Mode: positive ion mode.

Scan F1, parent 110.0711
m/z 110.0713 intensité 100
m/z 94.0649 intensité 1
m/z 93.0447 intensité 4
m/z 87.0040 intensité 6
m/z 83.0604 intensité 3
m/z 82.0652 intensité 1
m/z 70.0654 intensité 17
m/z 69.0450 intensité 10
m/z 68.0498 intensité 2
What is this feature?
The ion is C5H8N3+. tR 5.8 min.

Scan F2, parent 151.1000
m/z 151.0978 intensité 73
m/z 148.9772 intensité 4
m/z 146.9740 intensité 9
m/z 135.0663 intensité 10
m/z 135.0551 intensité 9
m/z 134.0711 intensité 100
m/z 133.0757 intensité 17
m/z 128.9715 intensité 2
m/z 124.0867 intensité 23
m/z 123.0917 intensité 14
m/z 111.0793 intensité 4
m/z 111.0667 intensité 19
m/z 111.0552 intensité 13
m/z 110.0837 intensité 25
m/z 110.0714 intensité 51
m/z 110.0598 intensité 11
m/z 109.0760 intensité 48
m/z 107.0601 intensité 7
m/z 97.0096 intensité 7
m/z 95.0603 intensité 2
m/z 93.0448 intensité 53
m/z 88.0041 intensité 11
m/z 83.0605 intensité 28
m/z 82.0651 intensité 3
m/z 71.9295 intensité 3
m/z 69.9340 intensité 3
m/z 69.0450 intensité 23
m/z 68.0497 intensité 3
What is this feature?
Fragments: 134.0711 C7H8N3+, 93.0448 C5H5N2+. The ion is C7H11N4+. tR 13.9 min.

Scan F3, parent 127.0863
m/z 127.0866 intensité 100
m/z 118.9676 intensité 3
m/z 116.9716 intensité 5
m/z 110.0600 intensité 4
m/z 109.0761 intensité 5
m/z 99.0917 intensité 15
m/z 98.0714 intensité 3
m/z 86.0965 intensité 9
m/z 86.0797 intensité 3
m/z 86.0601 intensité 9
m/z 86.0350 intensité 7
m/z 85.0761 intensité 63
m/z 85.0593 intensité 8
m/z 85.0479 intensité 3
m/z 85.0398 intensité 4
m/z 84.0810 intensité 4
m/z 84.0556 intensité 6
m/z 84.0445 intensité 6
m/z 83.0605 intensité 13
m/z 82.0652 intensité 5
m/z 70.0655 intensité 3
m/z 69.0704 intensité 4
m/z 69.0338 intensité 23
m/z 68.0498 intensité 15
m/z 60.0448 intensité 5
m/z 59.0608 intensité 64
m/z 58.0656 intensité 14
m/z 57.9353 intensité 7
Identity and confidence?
C6H11N2O+; most likely C6H10N2O as [M+H]+. No structure assigned. tR 5.8 min.
Ranked candidates for C6H10N2O [M+H]+: 0.13 2,4-dimethyl-4,5-dihydro-1H-pyrimidin-6-one, CC1=NC(C)CC(=O)N1; 0.06 2-methyl-1,4,5,6-tetrahydro-1,3-diazepin-7-one, CC1=NCCCC(=O)N1; 0.81 none of these

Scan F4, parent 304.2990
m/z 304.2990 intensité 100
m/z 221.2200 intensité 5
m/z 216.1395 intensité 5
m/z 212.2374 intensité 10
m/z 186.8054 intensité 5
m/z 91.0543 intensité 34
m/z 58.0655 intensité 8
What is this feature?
Assigned ions: 212.2374 C14H30N+, 91.0543 C7H7+, 58.0655 C3H8N+. [M]+ of C21H38N: Benzododecinium, CCCCCCCCCCCC[N+](C)(C)Cc1ccccc1, or an isomer much like it. tR 5.9 min.
Ranked candidates for C21H38N [M]+: 0.95 Benzododecinium, CCCCCCCCCCCC[N+](C)(C)Cc1ccccc1; 0.05 none of these

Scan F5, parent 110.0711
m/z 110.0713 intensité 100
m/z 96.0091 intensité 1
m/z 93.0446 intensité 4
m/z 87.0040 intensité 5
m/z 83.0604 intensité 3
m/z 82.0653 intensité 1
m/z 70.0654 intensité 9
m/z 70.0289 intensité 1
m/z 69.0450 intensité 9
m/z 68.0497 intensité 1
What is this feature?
The ion is C5H8N3+. tR 13.8 min.

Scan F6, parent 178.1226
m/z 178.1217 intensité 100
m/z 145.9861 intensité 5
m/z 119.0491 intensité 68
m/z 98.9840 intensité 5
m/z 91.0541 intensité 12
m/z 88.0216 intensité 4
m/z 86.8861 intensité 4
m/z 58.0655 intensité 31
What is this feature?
Fragments: 119.0491 C8H7O+, 91.0541 C7H7+, 58.0655 C3H8N+. The ion is C11H16NO+. tR 9.8 min.
Ranked candidates for C11H16NO [M]+: 0.18 (3-formylphenyl)methyl-trimethylazanium, C[N+](C)(C)Cc1cccc(C=O)c1; 0.18 (2-formylphenyl)methyl-trimethylazanium, C[N+](C)(C)Cc1ccccc1C=O; 0.16 trimethyl(phenacyl)azanium, C[N+](C)(C)CC(=O)c1ccccc1; 0.04 (4-formylphenyl)methyl-trimethylazanium, C[N+](C)(C)Cc1ccc(C=O)cc1; 0.44 none of these

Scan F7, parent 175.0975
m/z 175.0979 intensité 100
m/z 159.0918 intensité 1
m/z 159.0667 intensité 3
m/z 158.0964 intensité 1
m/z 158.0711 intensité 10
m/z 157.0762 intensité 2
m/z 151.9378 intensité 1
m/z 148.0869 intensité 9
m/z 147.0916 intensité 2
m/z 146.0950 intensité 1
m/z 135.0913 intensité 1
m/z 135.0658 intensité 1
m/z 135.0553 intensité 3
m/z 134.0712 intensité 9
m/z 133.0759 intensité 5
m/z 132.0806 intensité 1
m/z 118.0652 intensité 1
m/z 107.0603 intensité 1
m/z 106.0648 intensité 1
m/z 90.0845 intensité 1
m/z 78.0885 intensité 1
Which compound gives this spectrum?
The ion is C9H11N4+. tR 5.9 min.

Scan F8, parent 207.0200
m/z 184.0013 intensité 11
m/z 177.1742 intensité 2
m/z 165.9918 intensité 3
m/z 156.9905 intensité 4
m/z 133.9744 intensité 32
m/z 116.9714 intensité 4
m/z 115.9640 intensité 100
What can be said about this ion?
Unknown. tR 4.7 min.

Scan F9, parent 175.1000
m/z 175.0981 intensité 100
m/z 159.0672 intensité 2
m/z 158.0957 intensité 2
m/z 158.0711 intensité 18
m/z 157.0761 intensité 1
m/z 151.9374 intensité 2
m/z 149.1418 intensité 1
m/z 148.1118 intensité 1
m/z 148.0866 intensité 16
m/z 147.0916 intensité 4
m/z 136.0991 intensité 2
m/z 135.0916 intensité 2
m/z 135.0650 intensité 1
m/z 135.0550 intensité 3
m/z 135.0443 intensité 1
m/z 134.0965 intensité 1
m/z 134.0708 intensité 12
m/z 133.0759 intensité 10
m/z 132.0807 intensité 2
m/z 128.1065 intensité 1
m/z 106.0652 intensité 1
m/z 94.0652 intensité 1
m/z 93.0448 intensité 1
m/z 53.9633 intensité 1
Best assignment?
The ion is C9H11N4+. tR 13.8 min.

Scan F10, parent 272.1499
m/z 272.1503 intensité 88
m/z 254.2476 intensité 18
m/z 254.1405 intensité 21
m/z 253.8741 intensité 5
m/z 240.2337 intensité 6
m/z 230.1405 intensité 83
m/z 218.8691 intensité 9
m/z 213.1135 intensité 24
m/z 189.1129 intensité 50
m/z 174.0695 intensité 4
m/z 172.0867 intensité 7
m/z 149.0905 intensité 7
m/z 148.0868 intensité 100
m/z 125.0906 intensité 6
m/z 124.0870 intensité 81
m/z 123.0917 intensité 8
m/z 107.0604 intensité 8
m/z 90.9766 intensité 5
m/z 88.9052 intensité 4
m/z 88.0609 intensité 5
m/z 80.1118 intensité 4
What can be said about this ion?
The ion is C14H18N5O+. This ion alone may not settle the call. tR 5.9 min.

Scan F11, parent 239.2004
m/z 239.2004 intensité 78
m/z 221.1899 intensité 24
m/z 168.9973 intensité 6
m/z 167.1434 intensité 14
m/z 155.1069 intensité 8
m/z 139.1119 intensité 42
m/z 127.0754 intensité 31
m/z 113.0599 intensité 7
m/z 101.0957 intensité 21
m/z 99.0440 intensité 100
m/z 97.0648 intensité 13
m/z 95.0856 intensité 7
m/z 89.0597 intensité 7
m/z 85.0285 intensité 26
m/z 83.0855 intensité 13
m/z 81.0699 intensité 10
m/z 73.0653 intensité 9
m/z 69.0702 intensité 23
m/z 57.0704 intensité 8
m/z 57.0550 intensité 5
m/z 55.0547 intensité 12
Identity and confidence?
Fragments: 221.1899 C15H25O+, 139.1119 C9H15O+, 127.0754 C7H11O2+, 99.0440 C5H7O2+, 85.0285 C4H5O2+, 69.0702 C5H9+. The ion is C15H27O2+. tR 10.6 min.

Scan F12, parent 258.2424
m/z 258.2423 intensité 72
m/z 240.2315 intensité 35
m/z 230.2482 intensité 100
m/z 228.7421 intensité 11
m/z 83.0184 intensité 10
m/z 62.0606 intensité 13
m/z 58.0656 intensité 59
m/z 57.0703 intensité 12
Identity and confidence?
Main product ions: 240.2315 C15H30NO+, 230.2482 C14H32NO+, 62.0606 C2H8NO+, 58.0656 C3H8N+. C15H32NO2+; most likely C15H31NO2 as [M+H]+. No structure assigned. tR 2.6 min.
Ranked candidates for C15H31NO2 [M+H]+: 0.20 CCCCCCCCCCCCN(C=O)CCO (in silico); 0.80 none of these

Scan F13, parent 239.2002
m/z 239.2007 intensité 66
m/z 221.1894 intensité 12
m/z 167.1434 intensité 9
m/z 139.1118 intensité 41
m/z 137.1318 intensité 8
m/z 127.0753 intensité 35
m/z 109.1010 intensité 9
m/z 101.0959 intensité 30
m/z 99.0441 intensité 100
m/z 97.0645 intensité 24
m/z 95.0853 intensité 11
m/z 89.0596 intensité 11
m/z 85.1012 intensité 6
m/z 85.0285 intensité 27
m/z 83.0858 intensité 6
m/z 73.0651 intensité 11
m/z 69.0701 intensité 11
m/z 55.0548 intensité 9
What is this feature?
Assigned ions: 139.1118 C9H15O+, 127.0753 C7H11O2+, 99.0441 C5H7O2+. The ion is C15H27O2+. tR 2.6 min.

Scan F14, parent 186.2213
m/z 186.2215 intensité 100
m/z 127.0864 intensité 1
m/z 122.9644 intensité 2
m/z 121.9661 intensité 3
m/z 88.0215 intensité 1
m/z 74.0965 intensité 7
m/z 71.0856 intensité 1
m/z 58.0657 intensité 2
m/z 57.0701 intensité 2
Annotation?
The ion is C12H28N+. tR 13.9 min.

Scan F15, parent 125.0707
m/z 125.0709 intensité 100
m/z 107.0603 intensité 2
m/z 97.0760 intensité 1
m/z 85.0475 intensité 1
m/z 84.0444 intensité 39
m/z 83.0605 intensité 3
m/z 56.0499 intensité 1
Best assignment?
Main product ions: 84.0444 C4H6NO+, 83.0605 C4H7N2+. The ion is C6H9N2O+. tR 13.8 min.

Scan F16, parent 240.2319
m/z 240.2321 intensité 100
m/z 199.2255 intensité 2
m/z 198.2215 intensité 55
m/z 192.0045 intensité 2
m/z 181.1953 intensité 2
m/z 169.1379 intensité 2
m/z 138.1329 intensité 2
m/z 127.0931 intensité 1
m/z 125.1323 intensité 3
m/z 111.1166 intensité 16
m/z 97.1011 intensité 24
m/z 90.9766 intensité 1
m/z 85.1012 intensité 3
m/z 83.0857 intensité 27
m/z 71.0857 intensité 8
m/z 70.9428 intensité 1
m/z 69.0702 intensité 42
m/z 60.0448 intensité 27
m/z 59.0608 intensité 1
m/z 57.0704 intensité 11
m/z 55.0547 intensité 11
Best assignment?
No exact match. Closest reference: N-(10-hydroxy-10-methylundecyl)acetamide, CC(=O)NCCCCCCCCCC(C)(C)O ([M+H-H2O]+ 226.2165), shifted by +14.0157 (+CH2). That gives C15H30NO+. Likely change: one more CH2 (methylated form or homolog). The link is tentative. tR 13.9 min.

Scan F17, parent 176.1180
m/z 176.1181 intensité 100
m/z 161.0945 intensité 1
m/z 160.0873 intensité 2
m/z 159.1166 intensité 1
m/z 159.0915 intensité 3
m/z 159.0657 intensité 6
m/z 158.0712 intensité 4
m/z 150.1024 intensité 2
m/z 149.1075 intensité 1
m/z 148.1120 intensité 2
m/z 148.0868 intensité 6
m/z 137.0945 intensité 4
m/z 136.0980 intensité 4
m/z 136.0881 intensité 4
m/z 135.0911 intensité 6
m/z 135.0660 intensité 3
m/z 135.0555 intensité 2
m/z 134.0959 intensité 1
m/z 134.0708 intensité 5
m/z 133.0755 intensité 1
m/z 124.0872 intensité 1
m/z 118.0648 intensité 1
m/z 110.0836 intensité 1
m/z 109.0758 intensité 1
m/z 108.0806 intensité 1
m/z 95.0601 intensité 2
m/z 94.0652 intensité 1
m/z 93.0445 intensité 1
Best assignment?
Fragments: 148.0868 C8H10N3+, 135.0911 C8H11N2+, 134.0708 C7H8N3+. The ion is C10H14N3+. tR 13.8 min.

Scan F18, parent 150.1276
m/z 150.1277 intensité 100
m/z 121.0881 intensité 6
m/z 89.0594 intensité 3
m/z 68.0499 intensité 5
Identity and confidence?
The ion is C10H16N+. tR 10.7 min.

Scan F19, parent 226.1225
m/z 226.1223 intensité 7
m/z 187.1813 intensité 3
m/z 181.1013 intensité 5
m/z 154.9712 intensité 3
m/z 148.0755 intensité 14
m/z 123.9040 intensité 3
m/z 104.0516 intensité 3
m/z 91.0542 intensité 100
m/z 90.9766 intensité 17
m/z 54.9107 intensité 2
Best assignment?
C15H16NO+; most likely C15H15NO as [M+H]+. No structure assigned. tR 2.4 min.
Ranked candidates for C15H15NO [M+H]+: 0.25 N,N-dibenzylformamide, O=CN(Cc1ccccc1)Cc1ccccc1; 0.12 N-Benzyl-2-phenylacetamide, O=C(Cc1ccccc1)NCc1ccccc1; 0.63 none of these

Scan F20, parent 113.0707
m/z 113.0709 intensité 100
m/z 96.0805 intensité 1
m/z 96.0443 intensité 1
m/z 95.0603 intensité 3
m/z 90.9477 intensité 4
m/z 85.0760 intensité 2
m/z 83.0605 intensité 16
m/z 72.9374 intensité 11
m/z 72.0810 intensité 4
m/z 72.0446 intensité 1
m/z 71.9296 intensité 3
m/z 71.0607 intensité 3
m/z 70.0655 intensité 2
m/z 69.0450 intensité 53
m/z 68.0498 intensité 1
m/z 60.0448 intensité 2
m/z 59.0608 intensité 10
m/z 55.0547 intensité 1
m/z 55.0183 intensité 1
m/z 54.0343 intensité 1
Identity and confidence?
C5H9N2O+; most likely C5H8N2O as [M+H]+. No structure assigned. tR 5.8 min.

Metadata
MS platform: Q Exactive
Run type: blank
Method: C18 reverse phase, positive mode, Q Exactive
Dataset: ONR Primary - Stool
